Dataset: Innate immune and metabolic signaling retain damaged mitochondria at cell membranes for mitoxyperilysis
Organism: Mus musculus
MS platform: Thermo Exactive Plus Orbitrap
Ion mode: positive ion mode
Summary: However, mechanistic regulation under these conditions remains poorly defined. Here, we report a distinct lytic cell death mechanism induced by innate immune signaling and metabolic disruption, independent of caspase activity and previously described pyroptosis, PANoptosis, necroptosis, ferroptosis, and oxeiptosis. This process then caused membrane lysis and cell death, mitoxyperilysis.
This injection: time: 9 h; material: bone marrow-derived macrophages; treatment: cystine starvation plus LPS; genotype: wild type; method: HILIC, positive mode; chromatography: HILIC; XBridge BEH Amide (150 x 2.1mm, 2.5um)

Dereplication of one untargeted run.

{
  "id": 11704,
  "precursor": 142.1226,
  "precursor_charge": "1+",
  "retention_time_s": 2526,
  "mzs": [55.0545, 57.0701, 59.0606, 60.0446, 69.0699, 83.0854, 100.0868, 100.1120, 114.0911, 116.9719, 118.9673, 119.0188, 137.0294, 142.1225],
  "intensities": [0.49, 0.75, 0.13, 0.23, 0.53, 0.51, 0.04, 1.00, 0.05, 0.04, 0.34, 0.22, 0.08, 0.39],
  "ion": ["C4H7+ (loss of C4H9NO)", "C4H9+ (loss of C4H7NO)", "", "C2H6NO+ (loss of C6H10)", "C5H9+ (loss of C3H7NO)", "C6H11+ (loss of C2H5NO)", "", "C6H14N+ (loss of C2H2O)", "C6H12NO+ (loss of C2H4)", "", "", "", "", "C8H16NO+ precursor"]
}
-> Ion formula C8H16NO+; adduct and structure open.

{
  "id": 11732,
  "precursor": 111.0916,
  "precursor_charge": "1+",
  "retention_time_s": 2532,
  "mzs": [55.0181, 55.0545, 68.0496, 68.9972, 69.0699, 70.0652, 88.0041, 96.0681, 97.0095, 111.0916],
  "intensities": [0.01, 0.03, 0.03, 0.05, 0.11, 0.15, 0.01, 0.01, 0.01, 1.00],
  "ion": ["", "C4H7+ (loss of C2H4N2)", "C4H6N+ (loss of C2H5N)", "", "C5H9+ (loss of CH2N2)", "C4H8N+ (loss of C2H3N)", "", "", "", "C6H11N2+ precursor"]
}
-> Ion formula C6H11N2+; adduct and structure open.

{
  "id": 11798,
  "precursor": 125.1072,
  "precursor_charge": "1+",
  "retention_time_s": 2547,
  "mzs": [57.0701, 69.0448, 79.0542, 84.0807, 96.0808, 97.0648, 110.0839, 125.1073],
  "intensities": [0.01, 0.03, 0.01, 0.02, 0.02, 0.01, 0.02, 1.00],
  "ion": ["C4H9+ (loss of C3H4N2)", "C3H5N2+ (loss of C4H8)", "C6H7+ (loss of CH6N2)", "C5H10N+ (loss of C2H3N)", "C6H10N+ (loss of CH3N)", "", "", "C7H13N2+ precursor"]
}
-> Ion formula C7H13N2+; adduct and structure open.

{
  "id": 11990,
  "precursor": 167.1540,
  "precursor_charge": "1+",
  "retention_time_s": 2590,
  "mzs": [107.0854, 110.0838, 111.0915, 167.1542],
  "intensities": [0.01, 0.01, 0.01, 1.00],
  "ion": ["C8H11+ (loss of C2H8N2)", "", "C6H11N2+ (loss of C4H8)", "C10H19N2+ precursor"]
}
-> Ion formula C10H19N2+; adduct and structure open.

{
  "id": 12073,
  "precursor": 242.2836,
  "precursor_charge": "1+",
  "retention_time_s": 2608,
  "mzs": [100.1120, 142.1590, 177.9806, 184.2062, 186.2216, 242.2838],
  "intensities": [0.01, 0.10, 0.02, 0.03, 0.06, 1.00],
  "ion": ["C6H14N+", "C9H20N+", "", "C12H26N+ (loss of C4H10)", "C12H28N+ (loss of C4H8)", "C16H36N+ precursor"]
}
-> Ion formula C16H36N+; adduct and structure open.

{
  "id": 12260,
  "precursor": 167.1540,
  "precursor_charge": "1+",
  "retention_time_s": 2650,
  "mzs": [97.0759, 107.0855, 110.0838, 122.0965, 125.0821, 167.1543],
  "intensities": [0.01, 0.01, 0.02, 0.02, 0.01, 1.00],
  "ion": ["C5H9N2+ (loss of C5H10)", "C8H11+ (loss of C2H8N2)", "", "C8H12N+ (loss of C2H7N)", "", "C10H19N2+ precursor"]
}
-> Ion formula C10H19N2+; adduct and structure open.

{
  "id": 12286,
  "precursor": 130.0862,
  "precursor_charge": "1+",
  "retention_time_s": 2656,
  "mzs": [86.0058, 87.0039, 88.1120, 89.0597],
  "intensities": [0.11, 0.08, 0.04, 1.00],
  "ion": ["", "", "", "C4H9O2+ (loss of C2H3N)"]
}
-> Ion formula C6H12NO2+; adduct and structure open.

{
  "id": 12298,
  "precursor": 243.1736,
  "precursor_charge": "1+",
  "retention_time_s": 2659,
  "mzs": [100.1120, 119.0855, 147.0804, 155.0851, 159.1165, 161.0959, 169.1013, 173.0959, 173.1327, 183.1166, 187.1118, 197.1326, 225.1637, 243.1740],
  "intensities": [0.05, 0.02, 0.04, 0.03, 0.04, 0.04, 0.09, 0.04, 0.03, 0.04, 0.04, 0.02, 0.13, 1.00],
  "ion": ["", "C9H11+", "C10H11O+ (loss of C7H12)", "C12H11+ (loss of C5H12O)", "C12H15+ (loss of C5H8O)", "C11H13O+ (loss of C6H10)", "C13H13+ (loss of C4H10O)", "C12H13O+ (loss of C5H10)", "C13H17+ (loss of C4H6O)", "C14H15+ (loss of C3H8O)", "C13H15O+ (loss of C4H8)", "C15H17+ (loss of C2H6O)", "C17H21+ (loss of H2O)", "C17H23O+ precursor"]
}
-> Ion formula C17H23O+; adduct and structure open.
Candidates, with the chance of each: falcarindiol, C=CC(O)C#CC#CC(O)C=CCCCCCCC as [M+H-H2O]+: 0.08; 1,1,4a,6-tetramethyl-2,3,4,9a-tetrahydrofluoren-9-one, Cc1ccc2c(c1)C1(C)CCCC(C)(C)C1C2=O as [M+H]+: 0.05; none of these: 0.87

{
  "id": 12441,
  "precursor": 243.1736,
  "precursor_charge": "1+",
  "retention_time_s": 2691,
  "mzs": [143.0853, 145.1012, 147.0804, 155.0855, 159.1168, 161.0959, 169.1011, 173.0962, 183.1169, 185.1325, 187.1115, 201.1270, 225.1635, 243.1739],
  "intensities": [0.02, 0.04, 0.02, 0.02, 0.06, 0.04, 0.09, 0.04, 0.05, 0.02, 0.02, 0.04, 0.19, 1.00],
  "ion": ["C11H11+", "C11H13+ (loss of C6H10O)", "C10H11O+ (loss of C7H12)", "C12H11+ (loss of C5H12O)", "C12H15+ (loss of C5H8O)", "C11H13O+ (loss of C6H10)", "C13H13+ (loss of C4H10O)", "C12H13O+ (loss of C5H10)", "C14H15+ (loss of C3H8O)", "C14H17+ (loss of C3H6O)", "C13H15O+ (loss of C4H8)", "C14H17O+ (loss of C3H6)", "C17H21+ (loss of H2O)", "C17H23O+ precursor"]
}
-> Ion formula C17H23O+; adduct and structure open.
Candidates, with the chance of each: falcarindiol, C=CC(O)C#CC#CC(O)C=CCCCCCCC as [M+H-H2O]+: 0.08; 1,1,4a,6-tetramethyl-2,3,4,9a-tetrahydrofluoren-9-one, Cc1ccc2c(c1)C1(C)CCCC(C)(C)C1C2=O as [M+H]+: 0.05; none of these: 0.87
